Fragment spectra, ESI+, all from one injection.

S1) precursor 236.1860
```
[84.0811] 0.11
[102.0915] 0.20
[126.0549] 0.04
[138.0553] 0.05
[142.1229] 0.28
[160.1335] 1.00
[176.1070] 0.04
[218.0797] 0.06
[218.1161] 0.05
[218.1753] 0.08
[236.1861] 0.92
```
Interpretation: Ion formula C11H26NO4+; adduct and structure open. Class: Organooxygen compounds. Confidence 0.99. It comes off at 76 s.
Peak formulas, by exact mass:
- 84.0811: C5H10N+
- 102.0915: C5H12NO+
- 142.1229: C8H16NO+
- 160.1335: C8H18NO2+
- 218.1753: C11H24NO3+
- 236.1861: precursor

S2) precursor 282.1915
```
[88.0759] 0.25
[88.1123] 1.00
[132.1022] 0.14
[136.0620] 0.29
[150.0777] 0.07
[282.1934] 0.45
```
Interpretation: Best ion formula, uncertain: C12H28NO6+. Confidence 0.80. It comes off at 77 s.
Peak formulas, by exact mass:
- 88.0759: C4H10NO+
- 88.1123: C5H14N+
- 132.1022: C6H14NO2+
- 282.1934: precursor

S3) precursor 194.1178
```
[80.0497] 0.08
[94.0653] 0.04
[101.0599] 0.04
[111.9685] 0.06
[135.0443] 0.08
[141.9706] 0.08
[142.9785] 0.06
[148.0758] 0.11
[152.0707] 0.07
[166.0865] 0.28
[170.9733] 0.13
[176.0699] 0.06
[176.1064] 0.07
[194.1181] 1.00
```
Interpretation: Ion formula C11H16NO2+; adduct and structure open. Confidence 0.99. It comes off at 79 s.
Peak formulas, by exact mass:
- 80.0497: C5H6N+
- 94.0653: C6H8N+
- 101.0599: C5H9O2+
- 135.0443: C8H7O2+
- 148.0758: C9H10NO+
- 152.0707: C8H10NO2+
- 166.0865: C9H12NO2+
- 176.1064: C11H14NO+
- 194.1181: precursor

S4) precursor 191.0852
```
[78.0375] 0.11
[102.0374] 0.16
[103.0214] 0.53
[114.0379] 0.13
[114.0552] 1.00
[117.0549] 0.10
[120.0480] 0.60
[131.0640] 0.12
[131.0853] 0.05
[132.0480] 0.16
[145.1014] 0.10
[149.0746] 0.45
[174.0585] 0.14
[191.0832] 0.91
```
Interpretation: Unknown. It comes off at 81 s.

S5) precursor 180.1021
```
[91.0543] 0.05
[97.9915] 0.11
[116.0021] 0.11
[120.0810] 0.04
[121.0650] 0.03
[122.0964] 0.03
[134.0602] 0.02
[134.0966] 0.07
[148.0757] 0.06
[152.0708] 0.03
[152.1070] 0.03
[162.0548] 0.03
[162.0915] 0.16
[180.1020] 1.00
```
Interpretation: Likely formula C10H13NO2 ([M+H]+, ion C10H14NO2+). Confidence 0.91. It comes off at 82 s.
Peak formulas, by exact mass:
- 91.0543: C7H7+
- 120.0810: C8H10N+
- 121.0650: C8H9O+
- 122.0964: C8H12N+
- 134.0602: C8H8NO+
- 134.0966: C9H12N+
- 148.0757: C9H10NO+
- 152.0708: C8H10NO2+
- 152.1070: C9H14NO+
- 162.0915: C10H12NO+
- 180.1020: precursor
Chance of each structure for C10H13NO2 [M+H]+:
- fusaric acid, CCCCc1ccc(C(=O)O)nc1 0.19
- 3-(5-ethyl-2-pyridinyl)propanoic acid, CCc1ccc(CCC(=O)O)nc1 0.04
- something else 0.77

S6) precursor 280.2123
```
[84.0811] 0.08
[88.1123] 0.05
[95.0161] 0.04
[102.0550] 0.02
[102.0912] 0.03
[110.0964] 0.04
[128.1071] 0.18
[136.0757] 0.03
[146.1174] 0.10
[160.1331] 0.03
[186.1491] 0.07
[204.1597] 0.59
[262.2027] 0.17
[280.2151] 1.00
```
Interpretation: No annotation. It comes off at 84 s.

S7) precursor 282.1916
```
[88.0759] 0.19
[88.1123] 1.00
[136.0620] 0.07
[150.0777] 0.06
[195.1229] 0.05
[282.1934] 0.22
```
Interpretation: Best ion formula, uncertain: C12H28NO6+. Confidence 0.80. It comes off at 84 s.
Peak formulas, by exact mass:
- 88.0759: C4H10NO+
- 88.1123: C5H14N+
- 195.1229: C8H19O5+
- 282.1934: precursor

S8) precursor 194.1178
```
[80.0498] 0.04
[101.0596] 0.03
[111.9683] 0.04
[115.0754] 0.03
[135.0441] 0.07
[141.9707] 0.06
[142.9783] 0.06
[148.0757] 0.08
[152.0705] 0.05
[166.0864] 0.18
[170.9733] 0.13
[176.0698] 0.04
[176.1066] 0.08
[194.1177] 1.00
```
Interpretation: Ion formula C11H16NO2+; adduct and structure open. Confidence 0.99. It comes off at 86 s.
Peak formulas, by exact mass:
- 80.0498: C5H6N+
- 101.0596: C5H9O2+
- 115.0754: C6H11O2+
- 135.0441: C8H7O2+
- 148.0757: C9H10NO+
- 152.0705: C8H10NO2+
- 166.0864: C9H12NO2+
- 176.1066: C11H14NO+
- 194.1177: precursor

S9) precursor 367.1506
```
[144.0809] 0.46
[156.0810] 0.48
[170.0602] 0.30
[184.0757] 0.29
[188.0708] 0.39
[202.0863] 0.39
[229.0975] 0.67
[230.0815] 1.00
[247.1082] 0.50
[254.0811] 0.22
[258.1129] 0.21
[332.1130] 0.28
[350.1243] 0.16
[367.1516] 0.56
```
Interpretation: [M+H]+ of C17H22N2O7. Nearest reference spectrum 1-beta-D-Glucopyranosyl-L-tryptophan, NC(Cc1cn(C2OC(CO)C(O)C(O)C2O)c2ccccc12)C(=O)O; the fit is partial, so an isomer is as likely. It comes off at 89 s.
Peak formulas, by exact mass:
- 144.0809: C10H10N+
- 156.0810: C11H10N+
- 170.0602: C11H8NO+
- 184.0757: C12H10NO+
- 188.0708: C11H10NO2+
- 202.0863: C12H12NO2+
- 229.0975: C13H13N2O2+
- 230.0815: C13H12NO3+
- 258.1129: C15H16NO3+
- 332.1130: C17H18NO6+
- 367.1516: precursor

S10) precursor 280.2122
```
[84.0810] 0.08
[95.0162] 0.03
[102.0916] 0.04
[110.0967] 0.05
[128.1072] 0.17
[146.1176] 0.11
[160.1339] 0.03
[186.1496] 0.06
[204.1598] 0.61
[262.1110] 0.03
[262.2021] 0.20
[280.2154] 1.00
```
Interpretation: Not annotated. It comes off at 91 s.

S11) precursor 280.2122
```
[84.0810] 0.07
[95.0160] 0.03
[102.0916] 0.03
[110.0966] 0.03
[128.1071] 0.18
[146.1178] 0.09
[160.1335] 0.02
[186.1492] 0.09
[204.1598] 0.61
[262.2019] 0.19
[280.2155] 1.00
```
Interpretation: Unassigned. It comes off at 97 s.

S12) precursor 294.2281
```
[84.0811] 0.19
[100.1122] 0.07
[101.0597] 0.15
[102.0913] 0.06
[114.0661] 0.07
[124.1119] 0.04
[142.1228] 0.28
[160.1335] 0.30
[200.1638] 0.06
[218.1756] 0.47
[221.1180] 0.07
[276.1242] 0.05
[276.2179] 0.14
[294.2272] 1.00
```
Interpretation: Ion formula C14H32NO5+; adduct and structure open. Confidence 1.00. It comes off at 100 s.
Peak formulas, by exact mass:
- 84.0811: C5H10N+
- 100.1122: C6H14N+
- 101.0597: C5H9O2+
- 102.0913: C5H12NO+
- 124.1119: C8H14N+
- 142.1228: C8H16NO+
- 160.1335: C8H18NO2+
- 200.1638: C11H22NO2+
- 218.1756: C11H24NO3+
- 276.2179: C14H30NO4+
- 294.2272: precursor

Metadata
Source given for the study: environmental samples
Mass spectrometer: Q Exactive
Sample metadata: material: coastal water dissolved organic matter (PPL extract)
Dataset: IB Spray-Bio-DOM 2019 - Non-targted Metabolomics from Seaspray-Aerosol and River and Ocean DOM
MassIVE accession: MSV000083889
